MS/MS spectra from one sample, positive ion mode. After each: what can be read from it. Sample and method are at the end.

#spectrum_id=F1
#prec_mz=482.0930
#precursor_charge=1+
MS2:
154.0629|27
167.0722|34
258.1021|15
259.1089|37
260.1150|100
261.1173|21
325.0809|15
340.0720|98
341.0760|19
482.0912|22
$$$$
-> Composition C22H20N5O4S2+; not identified further. Class: Benzene and substituted derivatives. Observed at 219 s.

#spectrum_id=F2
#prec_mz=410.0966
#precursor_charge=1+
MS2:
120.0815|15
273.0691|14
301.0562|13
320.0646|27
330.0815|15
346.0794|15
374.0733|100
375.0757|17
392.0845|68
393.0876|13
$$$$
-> Ion C20H16N3O7+, likely [M+H]+ of C20H15N3O7; structure open. Observed at 229 s.
Peak formulas, by exact mass: 120.0815 C8H10N+; 301.0562 C15H11NO6+•; 320.0646 C17H10N3O4+ (loss of C3H6O3); 330.0815 C16H14N2O6+•; 346.0794 C19H12N3O4+ (loss of CH2O2 + H2O); 374.0733 C20H12N3O5+ (loss of 2 H2O); 392.0845 C20H14N3O6+ (loss of H2O)

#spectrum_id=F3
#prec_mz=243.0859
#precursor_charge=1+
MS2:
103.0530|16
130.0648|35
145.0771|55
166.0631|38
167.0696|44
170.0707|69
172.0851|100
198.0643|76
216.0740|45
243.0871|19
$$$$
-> Tentative: lumichrome (C12H10N4O2, [M+H]+), c1(=O)[nH]c(=O)c2nc3cc(C)c(C)cc3nc2[nH]1, or a close isomer. Observed at 231 s.
Peak formulas, by exact mass: 103.0530 C8H7+; 130.0648 C9H8N+; 170.0707 C10H8N3+ (loss of C2H3NO2); 172.0851 C10H10N3+ (loss of C2HNO2); 198.0643 C11H8N3O+ (loss of CH3NO); 243.0871 precursor

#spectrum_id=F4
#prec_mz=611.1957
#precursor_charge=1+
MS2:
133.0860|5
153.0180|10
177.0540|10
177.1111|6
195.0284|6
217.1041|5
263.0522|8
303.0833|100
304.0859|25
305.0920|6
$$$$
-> C28H34O15, [M+H]+: Neohesperidin or an isomer (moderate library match). COc1ccc(C2CC(=O)c3c(O)cc(OC4OC(CO)C(O)C(O)C4OC4OC(C)C(O)C(O)C4O)cc3O2)cc1O The isomer 7-[(2-O-alpha-L-Rhamnopyranosyl-beta-D-glucopyranosyl)oxy]-4',5-dihydroxy-3'-methoxyflavanone (COc1cc(C2CC(=O)c3c(O)cc(OC4OC(CO)C(O)C(O)C4OC4OC(C)C(O)C(O)C4O)cc3O2)ccc1O) fits about as well. Observed at 236 s.
Peak formulas, by exact mass: 153.0180 C7H5O4+; 177.0540 C10H9O3+; 195.0284 C9H7O5+; 303.0833 C16H15O6+

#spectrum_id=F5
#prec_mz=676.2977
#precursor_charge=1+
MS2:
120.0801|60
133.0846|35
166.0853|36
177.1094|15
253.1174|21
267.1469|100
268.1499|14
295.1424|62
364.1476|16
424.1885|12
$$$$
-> Ion C35H42N5O9+, likely [M+H]+ of C35H41N5O9; structure open. Observed at 241 s.
Ranked candidates for C35H41N5O9 [M+H]+: NC(Cc1ccccc1)C(=O)NC(Cc1ccccc1)C(=O)NC(CCC(=O)O)C(=O)NC(CO)C(=O)NC(Cc1ccccc1)C(=O)O (in silico) 20%; not listed 80%
Peak formulas, by exact mass: 120.0801 C8H10N+; 166.0853 C9H12NO2+; 253.1174 C12H17N2O4+; 295.1424 C18H19N2O2+

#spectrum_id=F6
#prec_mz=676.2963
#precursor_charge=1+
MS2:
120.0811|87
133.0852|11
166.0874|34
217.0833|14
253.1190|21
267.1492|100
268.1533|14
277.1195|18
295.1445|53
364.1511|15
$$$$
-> Ion C35H42N5O9+, likely [M+H]+ of C35H41N5O9; structure open. Class: Carboxylic acids and derivatives. Observed at 243 s.
Ranked candidates for C35H41N5O9 [M+H]+: NC(Cc1ccccc1)C(=O)NC(Cc1ccccc1)C(=O)NC(CCC(=O)O)C(=O)NC(CO)C(=O)NC(Cc1ccccc1)C(=O)O (in silico) 20%; not listed 80%
Peak formulas, by exact mass: 120.0811 C8H10N+; 217.0833 C11H11N3O2+•; 253.1190 C12H17N2O4+; 267.1492 C17H19N2O+; 295.1445 C18H19N2O2+

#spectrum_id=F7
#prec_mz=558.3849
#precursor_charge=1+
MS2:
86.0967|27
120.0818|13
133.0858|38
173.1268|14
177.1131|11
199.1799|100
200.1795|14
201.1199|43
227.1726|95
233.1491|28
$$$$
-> Ion C27H52N5O7+, likely [M+H]+ of C27H51N5O7; structure open. Observed at 250 s.
Peak formulas, by exact mass: 86.0967 C5H12N+; 199.1799 C11H23N2O+; 233.1491 C10H21N2O4+

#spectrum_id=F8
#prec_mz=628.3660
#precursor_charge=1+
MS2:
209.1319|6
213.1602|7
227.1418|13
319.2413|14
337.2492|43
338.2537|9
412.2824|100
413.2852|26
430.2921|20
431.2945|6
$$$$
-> Ion C32H54NO11+, likely [M+H]+ of C32H53NO11; structure open. Class: Steroids and steroid derivatives. Observed at 280 s.
Ranked candidates for C32H53NO11 [M+H]+: CC(CCC(=O)NCC(=O)O)C1CCC2C3C(O)CC4CC(OC5OC(CO)C(O)C(O)C5O)CCC4(C)C3CC(O)C12C (in silico) 18%; not listed 82%
Peak formulas, by exact mass: 209.1319 C16H17+; 227.1418 C16H19O+; 319.2413 C24H31+; 337.2492 C24H33O+; 412.2824 C23H40O6+•; 430.2921 C26H40NO4+

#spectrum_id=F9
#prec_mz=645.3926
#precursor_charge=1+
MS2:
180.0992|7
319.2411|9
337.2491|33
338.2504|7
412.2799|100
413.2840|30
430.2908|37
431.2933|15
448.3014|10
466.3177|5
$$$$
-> Composition C32H57N2O11+; not identified further. This ion alone may not settle the call. Observed at 281 s.
Peak formulas, by exact mass: 319.2411 C24H31+

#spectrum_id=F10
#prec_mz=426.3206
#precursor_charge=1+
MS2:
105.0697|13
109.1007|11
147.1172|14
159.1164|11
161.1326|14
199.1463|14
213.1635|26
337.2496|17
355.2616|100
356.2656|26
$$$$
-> Formula C24H40O5, ion [M+NH4]+. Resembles cholic acid (OC1CC2CC(O)CCC2(C)C2CC(O)C3(C)C(C(C)CCC(=O)O)CCC3C12) but not peak for peak; possibly an isomer. Observed at 288 s.
Peak formulas, by exact mass: 105.0697 C8H9+; 109.1007 C8H13+; 147.1172 C11H15+; 159.1164 C12H15+; 161.1326 C12H17+; 199.1463 C15H19+; 213.1635 C16H21+; 337.2496 C24H33O+ (loss of H11NO4); 355.2616 C24H35O2+ (loss of H9NO3)

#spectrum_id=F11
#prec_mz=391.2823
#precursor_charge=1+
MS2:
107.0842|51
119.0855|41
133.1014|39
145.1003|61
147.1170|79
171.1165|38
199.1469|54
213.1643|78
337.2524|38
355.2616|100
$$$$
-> Composition C24H39O4+; not identified further. Observed at 289 s.
Peak formulas, by exact mass: 107.0842 C8H11+; 119.0855 C9H11+; 133.1014 C10H13+; 145.1003 C11H13+; 147.1170 C11H15+; 171.1165 C13H15+; 199.1469 C15H19+; 213.1643 C16H21+; 337.2524 C24H33O+ (loss of 3 H2O); 355.2616 C24H35O2+ (loss of 2 H2O)

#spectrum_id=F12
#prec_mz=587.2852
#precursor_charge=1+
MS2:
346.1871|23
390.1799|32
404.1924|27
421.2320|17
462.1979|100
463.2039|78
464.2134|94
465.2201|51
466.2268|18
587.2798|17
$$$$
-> Ion C33H39N4O6+, likely [M+H]+ of C33H38N4O6; structure open. Observed at 290 s.
Ranked candidates for C33H38N4O6 [M+H]+: C=CC1=C(C)C(Cc2[nH]c(C=c3[nH]c(=CC4=NC(=O)C(C)C4=CC)c(C)c3CCC(=O)O)c(CCC(=O)O)c2C)NC1=O 30%; not listed 70%
Peak formulas, by exact mass: 346.1871 C19H26N2O4+•; 390.1799 C23H24N3O3+; 404.1924 C21H28N2O6+•; 421.2320 C22H33N2O6+; 462.1979 C26H28N3O5+; 463.2039 C30H27N2O3+; 464.2134 C26H30N3O5+; 466.2268 C30H30N2O3+•; 587.2798 precursor

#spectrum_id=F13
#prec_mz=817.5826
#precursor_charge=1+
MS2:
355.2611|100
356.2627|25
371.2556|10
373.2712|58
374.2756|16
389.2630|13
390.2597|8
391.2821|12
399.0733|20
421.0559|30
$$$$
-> Composition C48H81O10+; not identified further. Observed at 290 s.
Ranked candidates for C24H40O5 [2M+H]+: cholic acid, CC(CCC(=O)O)C1CCC2C3C(O)CC4CC(O)CCC4(C)C3CC(O)C12C 30%; not listed 70%
Peak formulas, by exact mass: 355.2611 C24H35O2+; 371.2556 C24H35O3+; 373.2712 C24H37O3+; 391.2821 C24H39O4+

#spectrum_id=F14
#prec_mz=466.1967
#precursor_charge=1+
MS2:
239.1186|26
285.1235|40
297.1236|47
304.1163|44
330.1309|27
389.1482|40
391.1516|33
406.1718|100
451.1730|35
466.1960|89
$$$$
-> Ion C25H28N3O6+, likely [M+H]+ of C25H27N3O6; structure open. Observed at 295 s.
Ranked candidates for C25H27N3O6 [M+H]+: Uroerythrin, C=CC1=C(C)C(=O)N=C1C=c1[nH]c(=Cc2[nH]c(O)c(C)c2CCC(=O)O)c(CCC(=O)O)c1C 29%; C=CC1=C(C)C(=Cc2[nH]c(C=C3NC(=O)C(C)=C3CCC(=O)O)c(CCC(=O)O)c2C)NC1=O 25%; not listed 46%
Peak formulas, by exact mass: 239.1186 C15H15N2O+; 285.1235 C16H17N2O3+; 297.1236 C17H17N2O3+; 304.1163 C16H18NO5+; 330.1309 C18H20NO5+; 389.1482 C23H21N2O4+ (loss of C2H7NO2); 391.1516 C24H23O5+ (loss of CH5N3O); 406.1718 C23H24N3O4+ (loss of C2H4O2); 451.1730 C24H25N3O6+•; 466.1960 precursor

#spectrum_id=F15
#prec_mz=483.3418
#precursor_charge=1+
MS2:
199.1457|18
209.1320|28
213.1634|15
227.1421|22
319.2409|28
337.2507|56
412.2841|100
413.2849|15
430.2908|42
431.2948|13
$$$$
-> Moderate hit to glycocholic acid, CC(CCC(=O)NCC(=O)O)C1CCC2C3C(O)CC4CC(O)CCC4(C)C3CC(O)C12C; C26H43NO6 as [M+NH4]+. The formula is firmer than the structure. Observed at 299 s.
Peak formulas, by exact mass: 209.1320 C16H17+; 213.1634 C16H21+; 227.1421 C16H19O+; 319.2409 C24H31+; 337.2507 C24H33O+; 412.2841 C26H38NO3+ (loss of H9NO3); 430.2908 C26H40NO4+ (loss of 2 H2O + NH3)

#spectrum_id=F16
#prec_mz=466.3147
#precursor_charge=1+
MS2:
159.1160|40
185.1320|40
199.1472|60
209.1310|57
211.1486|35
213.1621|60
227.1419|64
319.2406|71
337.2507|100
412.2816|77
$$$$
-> C26H43NO6, seen as [M+H]+. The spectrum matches glycocholic acid, CC(CCC(=O)NCC(=O)O)C1CCC2C3C(O)CC4CC(O)CCC4(C)C3CC(O)C12C (MSI level 2). Observed at 300 s.
Peak formulas, by exact mass: 159.1160 C12H15+; 185.1320 C14H17+; 199.1472 C15H19+; 209.1310 C16H17+; 211.1486 C16H19+; 213.1621 C16H21+; 227.1419 C16H19O+; 319.2406 C24H31+; 337.2507 C24H33O+; 412.2816 C26H38NO3+ (loss of 3 H2O)

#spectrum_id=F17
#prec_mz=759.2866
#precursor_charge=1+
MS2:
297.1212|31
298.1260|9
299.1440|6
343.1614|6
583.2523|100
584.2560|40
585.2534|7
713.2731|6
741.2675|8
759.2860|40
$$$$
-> Ion C39H43N4O12+, likely [M+H]+ of C39H42N4O12; structure open. Observed at 300 s.
Peak formulas, by exact mass: 297.1212 C17H17N2O3+; 759.2860 precursor

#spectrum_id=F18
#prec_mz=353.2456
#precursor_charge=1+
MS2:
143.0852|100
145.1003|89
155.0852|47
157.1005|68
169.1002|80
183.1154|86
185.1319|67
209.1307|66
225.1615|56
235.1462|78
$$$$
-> Composition C24H33O2+; not identified further. Possibly formed in the source. Observed at 308 s.
Peak formulas, by exact mass: 143.0852 C11H11+; 145.1003 C11H13+; 155.0852 C12H11+; 157.1005 C12H13+; 169.1002 C13H13+; 183.1154 C14H15+; 185.1319 C14H17+; 209.1307 C16H17+; 225.1615 C17H21+; 235.1462 C18H19+

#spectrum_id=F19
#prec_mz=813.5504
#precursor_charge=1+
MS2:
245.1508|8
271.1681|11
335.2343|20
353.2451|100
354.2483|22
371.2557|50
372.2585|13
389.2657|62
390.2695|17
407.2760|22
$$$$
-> Composition C48H77O10+; not identified further. Class: Steroids and steroid derivatives. Observed at 308 s.
Peak formulas, by exact mass: 271.1681 C18H23O2+; 335.2343 C24H31O+; 353.2451 C24H33O2+; 371.2557 C24H35O3+; 389.2657 C24H37O4+; 407.2760 C24H39O5+

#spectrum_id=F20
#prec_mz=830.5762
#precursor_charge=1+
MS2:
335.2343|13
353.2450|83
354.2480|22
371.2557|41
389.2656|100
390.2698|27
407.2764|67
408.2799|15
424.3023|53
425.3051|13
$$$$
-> Composition C48H80NO10+; not identified further. This ion alone may not settle the call. Observed at 308 s.
Peak formulas, by exact mass: 335.2343 C24H31O+; 353.2450 C24H33O2+; 371.2557 C24H35O3+; 389.2656 C24H37O4+; 407.2764 C24H39O5+

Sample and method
Organisms in the study include: Homo sapiens, Bacteria
Acquired on: Orbitrap Fusion
Preparation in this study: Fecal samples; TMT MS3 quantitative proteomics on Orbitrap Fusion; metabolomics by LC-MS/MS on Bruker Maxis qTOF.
Study design: Fecal samples from patients with ulcerative colitis of varying endoscopic severity were profiled by metabolomics and TMT metaproteomics. The design compares severity groups (UC 1 to 5) based on clinical endoscopic scores.
Study: UC Severity Multiomics MSV000082094
